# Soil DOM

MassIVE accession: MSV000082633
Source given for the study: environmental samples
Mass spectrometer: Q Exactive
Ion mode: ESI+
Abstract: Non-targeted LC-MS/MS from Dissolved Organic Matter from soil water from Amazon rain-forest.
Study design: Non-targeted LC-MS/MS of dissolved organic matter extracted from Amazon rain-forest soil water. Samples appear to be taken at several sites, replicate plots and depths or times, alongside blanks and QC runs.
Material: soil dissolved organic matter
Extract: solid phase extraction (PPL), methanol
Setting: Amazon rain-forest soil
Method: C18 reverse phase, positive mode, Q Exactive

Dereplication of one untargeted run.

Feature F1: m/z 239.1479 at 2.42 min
221.0928	2
177.1116	4	C8H17O4+ loss of C2H6O2
133.0853	44	C6H13O3+
111.0910	4
98.0961	3
89.0594	100	C4H9O2+
-> Ion formula C10H23O6+; adduct and structure open. Likely class: Organooxygen compounds. May be an in-source fragment.

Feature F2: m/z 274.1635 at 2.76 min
274.1649	19	C13H24NO5+ precursor
257.0612	2
256.1527	42	C13H22NO4+ loss of H2O
239.0910	2
232.9256	2
200.1265	3
184.0957	6	C9H14NO3+ loss of C4H10O2
179.0700	2
160.0961	17	C7H14NO3+
142.0857	100	C7H12NO2+
128.0701	3
125.0590	14	C7H9O2+
124.0750	16	C7H10NO+
114.0912	6	C6H12NO+
111.0436	2
110.0596	29	C6H8NO+
97.0643	2
88.0755	2
82.0648	7	C5H8N+
-> Ion formula C13H24NO5+; adduct and structure open.

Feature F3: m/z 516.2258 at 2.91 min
447.3467	3
177.0750	36	C7H13O5+
161.0803	22	C7H13O4+
159.0646	100	C7H11O4+
145.0489	100	C6H9O4+
143.0694	5	C7H11O3+
141.0540	7	C7H9O3+
130.1587	3
129.0539	4	C6H9O3+
127.0384	9	C6H7O3+
117.0542	5	C5H9O3+
113.0592	19	C6H9O2+
111.0436	13	C6H7O2+
109.0279	3
101.0593	5	C5H9O2+
99.0436	12	C5H7O2+
87.0436	7	C4H7O2+
85.0645	6	C5H9O+
85.0282	56	C4H5O2+
83.0489	7	C5H7O+
81.0334	3
-> Likely formula C20H34O14 ([M+NH4]+, ion C20H38NO14+). Likely class: Organooxygen compounds.

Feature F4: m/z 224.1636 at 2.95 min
224.1636	75	C13H22NO2+ precursor
206.0799	5
206.0157	4
200.9714	3
178.0856	3
165.0904	100	C10H13O2+ loss of C3H9N
164.0698	2
159.9686	9
155.9743	2
141.9576	9
131.9731	3
113.9632	6
105.0695	59	C8H9+
91.0538	15	C7H7+
-> Ion formula C13H22NO2+; adduct and structure open.

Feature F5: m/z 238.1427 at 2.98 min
238.1424	66	C13H20NO3+ precursor
220.0956	5
165.0540	100	C9H9O3+ loss of C4H11N
138.0541	6	C7H8NO2+
133.0849	4
101.0957	3
89.0594	6
-> Ion formula C13H20NO3+; adduct and structure open. Likely class: Benzene and substituted derivatives.

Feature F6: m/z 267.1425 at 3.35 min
249.1217	4
235.0225	4
221.0808	2
211.1232	2
207.0277	2
161.0954	4
133.0852	12	C6H13O3+
117.0541	100	C5H9O3+
89.0594	19	C4H9O2+
87.0438	2
-> Likely formula C11H22O7 ([M+H]+, ion C11H23O7+). Likely class: Carboxylic acids and derivatives.
Ranked candidates for C11H22O7 [M+H]+: 22% COC(=O)COCCOCCOCCOCCO | 78% other

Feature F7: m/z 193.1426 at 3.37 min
193.1407	18	C9H21O4+ precursor
175.1105	4
175.0747	6
165.0907	5
165.0542	6
151.0745	7
147.0799	6
136.0752	5
135.0802	6
133.1003	5
133.0649	6
123.0797	4	C8H11O+ loss of CH10O3
120.0520	14
119.0487	7
117.0906	100	C6H13O2+ loss of C3H8O2
101.0958	4
99.0799	6	C6H11O+ loss of C3H10O3
81.0696	3
-> Likely formula C9H20O4 ([M+H]+, ion C9H21O4+).

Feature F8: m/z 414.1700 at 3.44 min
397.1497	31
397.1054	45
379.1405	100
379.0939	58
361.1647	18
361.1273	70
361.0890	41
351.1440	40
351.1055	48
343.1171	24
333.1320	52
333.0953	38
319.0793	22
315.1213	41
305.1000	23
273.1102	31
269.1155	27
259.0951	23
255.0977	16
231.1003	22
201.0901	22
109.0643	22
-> Not annotated.
